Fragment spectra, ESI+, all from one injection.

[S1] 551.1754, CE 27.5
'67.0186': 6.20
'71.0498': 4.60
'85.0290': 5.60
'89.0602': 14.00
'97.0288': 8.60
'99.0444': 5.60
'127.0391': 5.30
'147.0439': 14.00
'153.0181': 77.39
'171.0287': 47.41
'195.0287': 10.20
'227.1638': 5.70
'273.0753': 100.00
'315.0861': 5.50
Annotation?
Ion formula C26H31O13+; adduct and structure open. Likely class: Flavonoids.
Fragment ions: m/z 315.0861 C17H15O6+; m/z 273.0753 C15H13O5+; m/z 227.1638 C13H23O3+; m/z 195.0287 C9H7O5+; m/z 171.0287 C7H7O5+; m/z 153.0181 C7H5O4+; m/z 147.0439 C9H7O2+; m/z 127.0391 C6H7O3+; m/z 99.0444 C5H7O2+; m/z 97.0288 C5H5O2+; m/z 89.0602 C4H9O2+; m/z 85.0290 C4H5O2+; m/z 71.0498 C4H7O+; m/z 67.0186 C4H3O+

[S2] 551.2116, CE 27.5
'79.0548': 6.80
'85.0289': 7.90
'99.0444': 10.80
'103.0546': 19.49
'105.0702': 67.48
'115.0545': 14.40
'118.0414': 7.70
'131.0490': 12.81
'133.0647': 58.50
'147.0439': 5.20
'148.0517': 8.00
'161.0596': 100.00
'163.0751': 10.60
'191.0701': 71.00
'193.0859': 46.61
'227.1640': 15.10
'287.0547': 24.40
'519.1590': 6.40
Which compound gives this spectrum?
Ion formula C27H35O12+; adduct and structure open.
Fragment ions: m/z 287.0547 C15H11O6+; m/z 227.1640 C13H23O3+; m/z 193.0859 C11H13O3+; m/z 191.0701 C11H11O3+; m/z 163.0751 C10H11O2+; m/z 161.0596 C10H9O2+; m/z 147.0439 C9H7O2+; m/z 133.0647 C9H9O+; m/z 131.0490 C9H7O+; m/z 115.0545 C9H7+; m/z 105.0702 C8H9+; m/z 103.0546 C8H7+; m/z 99.0444 C5H7O2+; m/z 85.0289 C4H5O2+; m/z 79.0548 C6H7+

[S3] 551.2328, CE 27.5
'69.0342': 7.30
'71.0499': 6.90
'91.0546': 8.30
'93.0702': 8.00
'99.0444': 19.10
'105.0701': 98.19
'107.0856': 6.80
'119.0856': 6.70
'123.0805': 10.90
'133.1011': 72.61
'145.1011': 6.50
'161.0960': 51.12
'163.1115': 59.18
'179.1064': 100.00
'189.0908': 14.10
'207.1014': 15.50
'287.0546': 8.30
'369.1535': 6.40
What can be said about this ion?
Best ion formula, uncertain: C24H39O14+.
Fragment ions: m/z 369.1535 C18H25O8+; m/z 287.0546 C15H11O6+; m/z 207.1014 C12H15O3+; m/z 189.0908 C12H13O2+; m/z 179.1064 C11H15O2+; m/z 163.1115 C11H15O+; m/z 161.0960 C11H13O+; m/z 145.1011 C11H13+; m/z 133.1011 C10H13+; m/z 123.0805 C8H11O+; m/z 119.0856 C9H11+; m/z 107.0856 C8H11+; m/z 105.0701 C8H9+; m/z 99.0444 C5H7O2+; m/z 93.0702 C7H9+; m/z 91.0546 C7H7+; m/z 71.0499 C4H7O+; m/z 69.0342 C4H5O+

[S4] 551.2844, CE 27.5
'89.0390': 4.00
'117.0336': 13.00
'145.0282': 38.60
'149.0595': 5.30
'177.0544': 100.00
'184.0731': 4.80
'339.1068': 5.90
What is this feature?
Ion formula C29H43O10+; adduct and structure open.
Fragment ions: m/z 339.1068 C16H19O8+; m/z 177.0544 C10H9O3+; m/z 149.0595 C9H9O2+; m/z 145.0282 C9H5O2+; m/z 117.0336 C8H5O+; m/z 89.0390 C7H5+

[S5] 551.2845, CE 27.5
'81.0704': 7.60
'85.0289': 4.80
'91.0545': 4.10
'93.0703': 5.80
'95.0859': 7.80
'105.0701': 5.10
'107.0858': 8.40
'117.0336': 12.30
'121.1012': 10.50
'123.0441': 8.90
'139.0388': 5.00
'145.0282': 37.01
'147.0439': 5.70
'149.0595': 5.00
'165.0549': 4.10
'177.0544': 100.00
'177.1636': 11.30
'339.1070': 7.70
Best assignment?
Ion formula C29H43O10+; adduct and structure open.
Fragment ions: m/z 339.1070 C16H19O8+; m/z 177.1636 C13H21+; m/z 177.0544 C10H9O3+; m/z 165.0549 C9H9O3+; m/z 149.0595 C9H9O2+; m/z 147.0439 C9H7O2+; m/z 145.0282 C9H5O2+; m/z 139.0388 C7H7O3+; m/z 123.0441 C7H7O2+; m/z 121.1012 C9H13+; m/z 117.0336 C8H5O+; m/z 107.0858 C8H11+; m/z 105.0701 C8H9+; m/z 95.0859 C7H11+; m/z 93.0703 C7H9+; m/z 91.0545 C7H7+; m/z 85.0289 C4H5O2+; m/z 81.0704 C6H9+

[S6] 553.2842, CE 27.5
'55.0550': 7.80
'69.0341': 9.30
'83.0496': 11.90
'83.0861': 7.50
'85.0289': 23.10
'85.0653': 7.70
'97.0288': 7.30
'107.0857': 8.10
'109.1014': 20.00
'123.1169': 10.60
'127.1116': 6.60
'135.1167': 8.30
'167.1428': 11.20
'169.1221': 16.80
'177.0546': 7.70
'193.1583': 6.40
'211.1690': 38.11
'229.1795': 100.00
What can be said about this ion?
Ion formula C25H45O13+; adduct and structure open.
Fragment ions: m/z 229.1795 C13H25O3+; m/z 211.1690 C13H23O2+; m/z 193.1583 C13H21O+; m/z 177.0546 C10H9O3+; m/z 169.1221 C10H17O2+; m/z 167.1428 C11H19O+; m/z 135.1167 C10H15+; m/z 127.1116 C8H15O+; m/z 123.1169 C9H15+; m/z 109.1014 C8H13+; m/z 107.0857 C8H11+; m/z 97.0288 C5H5O2+; m/z 85.0653 C5H9O+; m/z 85.0289 C4H5O2+; m/z 83.0861 C6H11+; m/z 83.0496 C5H7O+; m/z 69.0341 C4H5O+; m/z 55.0550 C4H7+

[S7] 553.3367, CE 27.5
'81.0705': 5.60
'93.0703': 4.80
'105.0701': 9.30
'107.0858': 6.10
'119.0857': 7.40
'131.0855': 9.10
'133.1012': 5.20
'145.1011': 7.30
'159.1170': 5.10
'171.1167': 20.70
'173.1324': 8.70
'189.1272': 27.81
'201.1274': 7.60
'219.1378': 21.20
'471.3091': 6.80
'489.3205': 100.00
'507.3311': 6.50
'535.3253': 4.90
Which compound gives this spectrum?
Ion formula C30H49O9+; adduct and structure open.
Fragment ions: m/z 535.3253 C30H47O8+; m/z 507.3311 C29H47O7+; m/z 489.3205 C29H45O6+; m/z 471.3091 C29H43O5+; m/z 219.1378 C14H19O2+; m/z 201.1274 C14H17O+; m/z 189.1272 C13H17O+; m/z 173.1324 C13H17+; m/z 171.1167 C13H15+; m/z 159.1170 C12H15+; m/z 145.1011 C11H13+; m/z 133.1012 C10H13+; m/z 131.0855 C10H11+; m/z 119.0857 C9H11+; m/z 107.0858 C8H11+; m/z 105.0701 C8H9+; m/z 93.0703 C7H9+; m/z 81.0705 C6H9+

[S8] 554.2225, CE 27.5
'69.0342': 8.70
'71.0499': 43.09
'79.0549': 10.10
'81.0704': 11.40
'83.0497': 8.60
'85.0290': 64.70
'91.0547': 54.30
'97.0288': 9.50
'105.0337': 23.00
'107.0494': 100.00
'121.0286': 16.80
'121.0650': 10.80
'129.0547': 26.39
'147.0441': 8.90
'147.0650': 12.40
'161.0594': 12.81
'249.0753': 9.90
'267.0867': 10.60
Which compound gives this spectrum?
Ion C26H36NO12+, likely [M+NH4]+ of C26H32O12; structure open. Likely class: Organooxygen compounds.
Fragment ions: m/z 267.0867 C13H15O6+; m/z 249.0753 C13H13O5+; m/z 161.0594 C10H9O2+; m/z 147.0650 C6H11O4+; m/z 147.0441 C9H7O2+; m/z 129.0547 C6H9O3+; m/z 121.0650 C8H9O+; m/z 121.0286 C7H5O2+; m/z 107.0494 C7H7O+; m/z 105.0337 C7H5O+; m/z 97.0288 C5H5O2+; m/z 91.0547 C7H7+; m/z 85.0290 C4H5O2+; m/z 83.0497 C5H7O+; m/z 81.0704 C6H9+; m/z 79.0549 C6H7+; m/z 71.0499 C4H7O+; m/z 69.0342 C4H5O+

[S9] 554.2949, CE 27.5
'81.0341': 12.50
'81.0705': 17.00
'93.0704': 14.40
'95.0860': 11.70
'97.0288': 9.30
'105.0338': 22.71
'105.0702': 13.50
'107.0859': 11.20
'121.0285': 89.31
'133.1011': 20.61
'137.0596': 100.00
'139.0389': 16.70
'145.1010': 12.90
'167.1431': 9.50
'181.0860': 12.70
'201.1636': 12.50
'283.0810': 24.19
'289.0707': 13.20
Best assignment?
Ion C28H44NO10+, likely [M+NH4]+ of C28H40O10; structure open.
Fragment ions: m/z 289.0707 C15H13O6+; m/z 283.0810 C13H15O7+; m/z 201.1636 C15H21+; m/z 181.0860 C10H13O3+; m/z 167.1431 C11H19O+; m/z 145.1010 C11H13+; m/z 139.0389 C7H7O3+; m/z 137.0596 C8H9O2+; m/z 133.1011 C10H13+; m/z 121.0285 C7H5O2+; m/z 107.0859 C8H11+; m/z 105.0702 C8H9+; m/z 105.0338 C7H5O+; m/z 97.0288 C5H5O2+; m/z 95.0860 C7H11+; m/z 93.0704 C7H9+; m/z 81.0705 C6H9+; m/z 81.0341 C5H5O+

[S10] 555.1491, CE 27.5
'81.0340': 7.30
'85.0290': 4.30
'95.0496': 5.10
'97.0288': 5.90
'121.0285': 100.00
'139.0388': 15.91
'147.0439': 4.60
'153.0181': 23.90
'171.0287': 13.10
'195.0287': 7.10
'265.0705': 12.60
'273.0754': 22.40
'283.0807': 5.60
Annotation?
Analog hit: a known compound | O=C(C=Cc1ccc(O)cc1)OC1C(Oc2cc(O)c3c(c2)OC(c2ccc(O)cc2)CC3=O)OC(CO)C(O)C1O | [M+H]+ | delta -26.0157 | -C2H2. Formula C28H26O12, [M+H]+. Reads as C2H2 fewer. The formula is firmer than the structure.
Fragment ions: m/z 283.0807 C13H15O7+; m/z 273.0754 C15H13O5+; m/z 265.0705 C13H13O6+; m/z 195.0287 C9H7O5+; m/z 171.0287 C7H7O5+; m/z 153.0181 C7H5O4+; m/z 147.0439 C9H7O2+; m/z 139.0388 C7H7O3+; m/z 121.0285 C7H5O2+; m/z 85.0290 C4H5O2+; m/z 81.0340 C5H5O+

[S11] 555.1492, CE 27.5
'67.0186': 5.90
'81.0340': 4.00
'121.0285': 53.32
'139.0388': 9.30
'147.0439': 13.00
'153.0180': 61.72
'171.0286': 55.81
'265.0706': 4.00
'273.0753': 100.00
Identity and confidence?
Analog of 7-[3-O-(4-Hydroxycinnamoyl)-beta-D-glucopyranosyloxy]-4',5-dihydroxyflavanone (O=C(C=Cc1ccc(O)cc1)OC1C(O)C(CO)OC(Oc2cc(O)c3c(c2)OC(c2ccc(O)cc2)CC3=O)C1O); mass difference -26.0157, -C2H2. That gives C28H26O12 ([M+H]+). Most simply C2H2 fewer, position undetermined. The scaffold is a hypothesis.
Fragment ions: m/z 273.0753 C15H13O5+; m/z 171.0286 C7H7O5+; m/z 153.0180 C7H5O4+; m/z 147.0439 C9H7O2+; m/z 139.0388 C7H7O3+; m/z 121.0285 C7H5O2+; m/z 81.0340 C5H5O+

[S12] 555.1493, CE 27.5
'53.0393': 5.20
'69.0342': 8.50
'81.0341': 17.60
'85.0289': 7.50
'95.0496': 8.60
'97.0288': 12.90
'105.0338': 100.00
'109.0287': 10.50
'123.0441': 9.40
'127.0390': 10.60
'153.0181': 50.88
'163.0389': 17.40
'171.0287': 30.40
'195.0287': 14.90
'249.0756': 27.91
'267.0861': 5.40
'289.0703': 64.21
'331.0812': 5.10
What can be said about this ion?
Ion formula C28H27O12+; adduct and structure open.
Fragment ions: m/z 331.0812 C17H15O7+; m/z 289.0703 C15H13O6+; m/z 267.0861 C13H15O6+; m/z 249.0756 C13H13O5+; m/z 195.0287 C9H7O5+; m/z 171.0287 C7H7O5+; m/z 163.0389 C9H7O3+; m/z 153.0181 C7H5O4+; m/z 127.0390 C6H7O3+; m/z 123.0441 C7H7O2+; m/z 109.0287 C6H5O2+; m/z 105.0338 C7H5O+; m/z 97.0288 C5H5O2+; m/z 95.0496 C6H7O+; m/z 85.0289 C4H5O2+; m/z 81.0341 C5H5O+; m/z 69.0342 C4H5O+; m/z 53.0393 C4H5+
